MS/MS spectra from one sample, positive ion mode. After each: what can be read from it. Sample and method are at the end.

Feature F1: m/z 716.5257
184.0728[100] (C5H15NO4P+); 575.5032[82] (C37H67O4+ (loss of C2H8NO4P)); 576.5075[34]; 621.4857[10] (C34H70O7P+ (loss of C5H5NO)); 577.5119[7]; 262.2536[7] (C18H32N+); 185.0759[6]; 599.5089[5]; 237.2209[4] (C16H29O+); 280.2614[4] (C18H34NO+); 263.2383[3]; 239.2395[3]; 306.2801[3]; 95.0850[3]
Interpretation: The ion is C39H75NO8P+. Confidence 1.00. Observed at 600 s.

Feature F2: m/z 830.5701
184.0729[100]; 830.5681[54] (C46H82NNaO8P+ (precursor)); 647.5028[37]; 146.9817[31] (C2H5NaO4P+); 771.4979[24] (C43H73NaO8P+ (loss of C3H9N)); 772.4975[14]; 648.5045[12]; 687.6290[11]; 645.4902[11]; 828.5584[7]; 769.4800[7]; 688.6362[7]; 573.4883[6]; 625.5219[6]
Interpretation: The ion is C46H82NNaO8P+. Confidence 0.94. Observed at 601 s.

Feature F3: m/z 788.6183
184.0731[100]; 185.0761[13]; 649.5182[13] (C36H74O7P+ (loss of C8H13NO)); 651.5342[9]; 164.0076[9]; 186.0772[6]; 747.4960[6]; 787.0394[5]; 786.5388[5]; 650.5219[5]; 788.6191[4] (C44H87NO8P+ (precursor)); 627.5337[3]; 652.5376[3]; 120.9653[3]
Interpretation: [M+H]+ of PC 36:1, C44H86NO8P (rule-based lipid annotation). Only the total of carbons and double bonds is known. Observed at 607 s.

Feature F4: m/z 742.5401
184.0734[100]; 306.2787[61] (C20H36NO+); 601.5208[49] (C39H69O4+ (loss of C2H8NO4P)); 602.5218[24]; 307.2845[18]; 739.5554[12]; 337.2723[9] (C21H37O3+); 599.4979[8]; 313.2728[6] (C19H37O3+); 603.5305[6] (C39H71O4+ (loss of C2H6NO4P)); 185.0762[4]; 263.2371[3]; 163.1479[3]; 598.4909[3]
Interpretation: The ion is C41H77NO8P+. Confidence 0.99. Observed at 607 s.

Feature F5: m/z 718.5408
577.5203[100] (C37H69O4+ (loss of C2H8NO4P)); 578.5242[45]; 184.0731[17]; 579.5278[9]; 575.5030[6] (C37H67O4+ (loss of C2H10NO4P)); 239.2361[6] (C16H31O+); 265.2507[4] (C18H33O+); 308.2953[4]; 109.1000[4]; 576.5098[3]; 313.2748[3]; 339.2914[3]; 135.1156[3]; 95.0854[3]
Interpretation: The ion is C39H77NO8P+. Confidence 1.00. Observed at 615 s.

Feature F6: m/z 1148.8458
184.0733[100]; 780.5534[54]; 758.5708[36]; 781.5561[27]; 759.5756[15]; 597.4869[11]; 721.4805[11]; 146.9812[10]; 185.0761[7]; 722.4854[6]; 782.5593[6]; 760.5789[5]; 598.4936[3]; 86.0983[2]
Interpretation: Not annotated. Observed at 618 s.

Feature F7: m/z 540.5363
540.5372[100] (C34H70NO3+ (precursor)); 311.2950[82] (C20H39O2+); 256.2641[82] (C16H34NO+); 284.2961[60] (C18H38NO+); 283.2612[44] (C18H35O2+); 257.2663[20]; 282.2811[16]; 312.2977[16]; 285.2940[6]; 88.0761[6] (C4H10NO+); 538.5991[5]; 538.5155[5]; 313.3097[4] (C20H41O2+)
Interpretation: The ion is C34H70NO3+. Confidence 0.99. Observed at 623 s.

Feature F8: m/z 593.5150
313.2741[100] (C19H37O3+); 337.2736[71] (C21H37O3+); 314.2762[16]; 575.5059[16] (C37H67O4+ (loss of H2O)); 338.2782[15]; 263.2371[14] (C18H31O+); 109.1012[11] (C8H13+); 95.0853[10] (C7H11+); 576.5099[9]; 123.1168[8] (C9H15+); 81.0695[8] (C6H9+); 311.2921[7] (C20H39O2+); 239.2362[6] (C16H31O+); 245.2280[6]
Interpretation: Ion C37H69O5+, likely [M+H]+ of C37H68O5; structure open. Class: Glycerolipids. Confidence 0.99. Observed at 636 s.

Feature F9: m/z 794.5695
653.5511[100] (C43H73O4+ (loss of C2H8NO4P)); 184.0728[66] (C5H15NO4P+); 654.5564[51] (C39H77NO4P+ (loss of C6H4O4)); 655.5540[12]; 267.2709[7]; 387.2872[7] (C25H39O3+); 109.1003[5] (C8H13+); 651.5388[5]; 356.2938[5] (C24H38NO+); 105.0714[4]; 95.0828[4]; 458.2304[4]; 164.0103[3]; 341.3066[3]
Interpretation: The ion is C45H81NO8P+. Class: Glycerophospholipids. Confidence 1.00. Observed at 646 s.

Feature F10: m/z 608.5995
236.2373[100] (C16H30N+); 264.2687[32] (C18H34N+); 254.2469[20] (C16H32NO+); 237.2409[17]; 250.2533[14] (C17H32N+); 590.5897[12] (C39H76NO2+ (loss of H2O)); 224.2352[12] (C15H30N+); 282.2780[6] (C18H36NO+); 265.2728[6]; 251.2577[5]; 252.2654[4] (C17H34N+); 591.5859[4]; 572.5762[4]; 255.2504[4]
Interpretation: Fragments are those of a ceramide. Mass fits Cer 39:1;O2, C39H77NO3, as [M+H]+. Only the total of carbons and double bonds is known. Observed at 648 s.

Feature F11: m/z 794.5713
653.5511[100] (C43H73O4+ (loss of C2H8NO4P)); 654.5552[42]; 184.0735[16]; 655.5612[9]; 387.2875[6] (C25H39O3+); 341.3058[6] (C21H41O3+); 95.0867[4] (C7H11+); 267.2678[4]; 81.0694[4]; 356.2909[3]; 310.3172[3]; 656.5652[3]; 203.1809[2]; 627.5411[2]
Interpretation: The ion is C45H81NO8P+. Confidence 1.00. Observed at 651 s.

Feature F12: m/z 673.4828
575.5023[100] (C37H67O4+ (loss of H3PO4)); 576.5067[31]; 577.5155[14] (C37H69O4+ (loss of HO4P)); 155.0102[10] (C3H8O5P+); 109.1000[9] (C8H13+); 95.0862[9] (C7H11+); 337.2819[9] (C18H42O3P+); 263.2368[8] (C18H31O+); 313.2735[7] (C19H37O3+); 573.4872[7] (C37H65O4+ (loss of H5O4P)); 239.2365[7] (C16H31O+); 393.2384[6] (C19H38O6P+); 175.1496[5]; 671.5816[5]
Interpretation: Ion C37H70O8P+, likely [M+H]+ of C37H69O8P; structure open. Class: Glycerophospholipids. Confidence 0.99. Observed at 674 s.

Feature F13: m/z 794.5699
653.5504[100] (C43H73O4+ (loss of C2H8NO4P)); 654.5533[68] (C39H77NO4P+ (loss of C6H4O4)); 655.5547[18]; 184.0708[10] (C5H15NO4P+); 267.2658[7] (C18H35O+); 341.3068[5]; 603.5350[5] (C39H71O4+ (loss of C6H10NO4P)); 96.0875[4]
Interpretation: The ion is C45H81NO8P+. Confidence 1.00. Observed at 682 s.

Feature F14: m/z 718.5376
577.5201[100] (C37H69O4+ (loss of C2H8NO4P)); 578.5253[52] (C33H73NO4P+ (loss of C6H4O4)); 184.0712[21] (C5H15NO4P+); 579.5236[15]; 601.5200[15]; 120.9645[9]; 623.4971[9] (C34H72O7P+ (loss of C5H5NO)); 135.1170[9] (C10H15+); 551.3286[7]; 239.2346[7] (C16H31O+); 663.4544[6]; 495.2744[6]; 478.3257[6] (C24H49NO6P+); 149.1310[5] (C11H17+)
Interpretation: The ion is C39H77NO8P+. Confidence 1.00. Observed at 688 s.

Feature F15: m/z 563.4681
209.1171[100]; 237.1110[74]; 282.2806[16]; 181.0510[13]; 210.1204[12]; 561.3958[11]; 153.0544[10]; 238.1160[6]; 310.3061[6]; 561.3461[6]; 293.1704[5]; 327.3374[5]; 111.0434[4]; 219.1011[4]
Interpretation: Unknown. Observed at 694 s.

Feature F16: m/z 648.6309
264.2688[100] (C18H34N+); 282.2786[17] (C18H36NO+); 265.2728[15]; 252.2696[10] (C17H34N+); 630.6202[9] (C42H80NO2+ (loss of H2O)); 631.6180[4]; 266.2761[3]; 612.6096[2]; 283.2823[2]; 601.6241[2]; 645.4991[2]; 253.2741[1]; 184.0691[1]; 211.2110[1]
Interpretation: Fragments are those of a ceramide. Mass fits Cer 18:1;O2/24:1, C42H81NO3, as [M+H]+. Double-bond positions are not determined. Observed at 702 s.

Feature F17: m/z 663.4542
495.2658[100] (C30H40O4P+ (loss of C12H24)); 551.3292[73] (C34H48O4P+ (loss of C8H16)); 607.3926[36] (C38H56O4P+ (loss of C4H8)); 496.2712[35]; 439.2025[31] (C26H32O4P+); 552.3325[27]; 608.3953[18]; 663.4581[13] (C42H64O4P+ (precursor)); 440.2079[8]; 383.1435[8]; 553.3425[6]; 497.2805[5]; 609.3963[4]; 363.1711[3]
Interpretation: C42H63O4P, seen as [M+H]+. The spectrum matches Tris(2,4-di-tert-butylphenyl)phosphate, CC(C)(C)c1ccc(OP(=O)(Oc2ccc(C(C)(C)C)cc2C(C)(C)C)Oc2ccc(C(C)(C)C)cc2C(C)(C)C)c(C(C)(C)C)c1 (MSI level 2). A positional isomer or stereoisomer could give the same spectrum. Observed at 712 s.

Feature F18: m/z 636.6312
264.2683[100] (C18H34N+); 265.2731[23]; 282.2794[18] (C18H36NO+); 252.2699[9] (C17H34N+); 633.4189[8]; 618.6151[6] (C41H80NO2+ (loss of H2O)); 619.6226[6]; 250.2552[6]; 633.4611[5]; 193.0816[5]; 634.5023[4]; 253.2670[3]
Interpretation: Cer 18:1;O2/23:0, C41H81NO3, [M+H]+; ceramide by its class-specific fragments. Double-bond positions are not determined. Observed at 767 s.

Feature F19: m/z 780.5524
780.5507[100] (C42H80NNaO8P+ (precursor)); 184.0728[93]; 146.9811[90] (C2H5NaO4P+); 597.4870[64]; 721.4808[42] (C39H71NaO8P+ (loss of C3H9N)); 598.4904[27]; 575.5028[26]; 722.4796[25]; 576.5048[7]; 86.0962[7] (C5H12N+); 599.4960[7]; 723.4879[5]; 637.5498[4]; 217.1059[4]
Interpretation: The ion is C42H80NNaO8P+. Confidence 0.99. Observed at 784 s.

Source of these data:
Source given for the study: food metagenome
Instrument: maXis
Preparation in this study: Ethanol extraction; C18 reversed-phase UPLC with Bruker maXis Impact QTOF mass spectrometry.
Material: food
Extract: ethanol
Method: C18 RP-UPLC, Bruker maXis Impact QTOF
Data set: ONR - Human Diet - QTOF
